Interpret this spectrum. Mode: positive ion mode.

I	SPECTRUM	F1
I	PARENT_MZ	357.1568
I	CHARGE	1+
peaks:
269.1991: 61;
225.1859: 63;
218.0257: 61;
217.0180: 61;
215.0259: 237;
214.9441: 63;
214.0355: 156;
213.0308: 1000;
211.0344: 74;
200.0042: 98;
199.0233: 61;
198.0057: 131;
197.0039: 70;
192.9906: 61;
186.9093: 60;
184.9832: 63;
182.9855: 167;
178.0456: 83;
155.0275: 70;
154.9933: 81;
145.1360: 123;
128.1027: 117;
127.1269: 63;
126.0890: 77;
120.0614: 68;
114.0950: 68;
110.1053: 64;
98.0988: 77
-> Ion C17H26ClN2O4+, likely [M+H]+ of C17H25ClN2O4; structure open. Confidence 0.97. Observed at 4.4 min.
Chance of each structure for C17H25ClN2O4 [M+H]+: CCc1cc(Cl)c(OC)c(C(=O)NCC2CCCN2CCO)c1O 0.21 | CCc1cc(Cl)c(OC)c(C(=O)NCC2C(O)CCN2CC)c1O (in silico) 0.03 | something else 0.76
Peak assignments: 225.1859 C14H25O2+ | 213.0308 C10H10ClO3+ | 182.9855 C8H4ClO3+

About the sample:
Instrument: maXis
Study design: A library of known pharmacologically active compounds was pooled by plate row and analysed by LC-MS/MS to build reference spectra for a spectral library. Each run holds a pool of compounds from one library stock plate, with no biological comparison.
Extract: methanol
Dose: 10 µM
Run type: standard
Dataset: NIH Pharmacologically Active Library
Repository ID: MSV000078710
